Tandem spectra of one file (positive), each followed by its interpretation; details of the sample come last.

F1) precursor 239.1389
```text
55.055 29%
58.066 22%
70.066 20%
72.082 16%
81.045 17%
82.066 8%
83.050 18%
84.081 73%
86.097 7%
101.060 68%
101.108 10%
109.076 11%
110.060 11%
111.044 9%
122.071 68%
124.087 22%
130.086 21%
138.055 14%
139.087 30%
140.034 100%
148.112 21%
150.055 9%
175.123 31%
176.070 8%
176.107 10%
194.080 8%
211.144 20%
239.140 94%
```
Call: Tentative composition C12H19N2O3+. RT = 0.4 min.
Peak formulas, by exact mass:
- 55.055 C4H7+ (loss of C8H12N2O3)
- 58.066 C3H8N+ (loss of C9H11NO3)
- 70.066 C4H8N+ (loss of C8H11NO3)
- 72.082 C4H10N+ (loss of C8H9NO3)
- 81.045 C4H5N2+ (loss of C8H14O3)
- 82.066 C5H8N+ (loss of C7H11NO3)
- 83.050 C5H7O+ (loss of C7H12N2O2)
- 84.081 C5H10N+ (loss of C7H9NO3)
- 86.097 C5H12N+ (loss of C7H7NO3)
- 101.060 C5H9O2+ (loss of C7H10N2O)
- 101.108 C5H13N2+ (loss of C7H6O3)
- 109.076 C6H9N2+ (loss of C6H10O3)
- 110.060 C6H8NO+ (loss of C6H11NO2)
- 111.044 C6H7O2+ (loss of C6H12N2O)
- 130.086 C6H12NO2+ (loss of C6H7NO)
- 138.055 C7H8NO2+ (loss of C5H11NO)
- 139.087 C7H11N2O+ (loss of C5H8O2)
- 140.034 C6H6NO3+ (loss of C6H13N)
- 148.112 C10H14N+ (loss of C2H5NO3)
- 150.055 C8H8NO2+ (loss of C4H11NO)
- 175.123 C11H15N2+ (loss of CH2O2 + H2O)
- 176.070 C10H10NO2+ (loss of C2H9NO)
- 176.107 C11H14NO+ (loss of CH5NO2)
- 211.144 C11H19N2O2+ (loss of CO)
- 239.140 C12H19N2O3+ (precursor)

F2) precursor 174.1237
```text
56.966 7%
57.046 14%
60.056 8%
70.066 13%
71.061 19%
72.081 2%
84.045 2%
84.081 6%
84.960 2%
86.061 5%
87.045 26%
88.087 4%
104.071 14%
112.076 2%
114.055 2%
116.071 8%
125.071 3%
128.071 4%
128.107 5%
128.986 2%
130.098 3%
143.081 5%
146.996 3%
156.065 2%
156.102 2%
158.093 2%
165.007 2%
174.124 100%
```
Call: Likely formula C7H15N3O2 ([M+H]+, ion C7H16N3O2+). RT = 0.4 min.
Peak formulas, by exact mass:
- 57.046 C2H5N2+ (loss of C5H11NO2)
- 70.066 C4H8N+ (loss of C3H8N2O2)
- 71.061 C3H7N2+ (loss of C4H9NO2)
- 72.081 C4H10N+ (loss of C3H6N2O2)
- 84.045 C4H6NO+ (loss of C3H10N2O)
- 84.081 C5H10N+ (loss of C2H6N2O2)
- 86.061 C4H8NO+ (loss of C3H8N2O)
- 87.045 C4H7O2+ (loss of C3H9N3)
- 88.087 C3H10N3+ (loss of C4H6O2)
- 104.071 C4H10NO2+ (loss of C3H6N2)
- 112.076 C6H10NO+ (loss of CH6N2O)
- 114.055 C5H8NO2+ (loss of C2H8N2)
- 116.071 C5H10NO2+ (loss of C2H6N2)
- 125.071 C6H9N2O+ (loss of CH7NO)
- 128.071 C6H10NO2+ (loss of CH6N2)
- 130.098 C5H12N3O+ (loss of C2H4O)
- 143.081 C6H11N2O2+ (loss of CH5N)
- 158.093 C6H12N3O2+ (loss of CH4)
- 174.124 C7H16N3O2+ (precursor)
Chance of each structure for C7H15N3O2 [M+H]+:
- CN=C(NC)NCCCC(=O)O (in silico), p=0.21
- none of these, p=0.79

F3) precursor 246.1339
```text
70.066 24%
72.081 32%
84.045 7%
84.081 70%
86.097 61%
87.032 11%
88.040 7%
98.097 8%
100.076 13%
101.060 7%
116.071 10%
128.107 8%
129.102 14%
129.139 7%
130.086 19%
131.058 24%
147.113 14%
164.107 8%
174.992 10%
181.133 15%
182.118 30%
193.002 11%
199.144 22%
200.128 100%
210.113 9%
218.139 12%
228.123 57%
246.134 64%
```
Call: Ion formula C11H20NO5+; adduct and structure open. Class: Carboxylic acids and derivatives. RT = 0.4 min.
Peak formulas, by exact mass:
- 70.066 C4H8N+ (loss of C7H12O5)
- 72.081 C4H10N+ (loss of C7H10O5)
- 84.045 C4H6NO+ (loss of C7H14O4)
- 84.081 C5H10N+ (loss of C6H10O5)
- 86.097 C5H12N+ (loss of C6H8O5)
- 88.040 C3H6NO2+ (loss of C8H14O3)
- 98.097 C6H12N+ (loss of C5H8O5)
- 100.076 C5H10NO+ (loss of C6H10O4)
- 101.060 C5H9O2+ (loss of C6H11NO3)
- 116.071 C5H10NO2+ (loss of C6H10O3)
- 128.107 C7H14NO+ (loss of C4H6O4)
- 130.086 C6H12NO2+ (loss of C5H8O3)
- 164.107 C10H14NO+ (loss of CH6O4)
- 182.118 C10H16NO2+ (loss of CH2O2 + H2O)
- 200.128 C10H18NO3+ (loss of CH2O2)
- 210.113 C11H16NO3+ (loss of 2 H2O)
- 218.139 C10H20NO4+ (loss of CO)
- 228.123 C11H18NO4+ (loss of H2O)
- 246.134 C11H20NO5+ (precursor)

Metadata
Organism: Rattus norvegicus
MS platform: Q Exactive
Method: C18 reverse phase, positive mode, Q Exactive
Latitude and longitude as deposited: 42.06 N, 87.67 W
Extract: methanol-water methanol-water (1:1)
Strain: Sprague Dawley
Treatment: prebiotic diet (GOS and polydextrose)
Material: feces
Time: time point 1
Data set: ONR Primary - Stool and Plasma
Tags: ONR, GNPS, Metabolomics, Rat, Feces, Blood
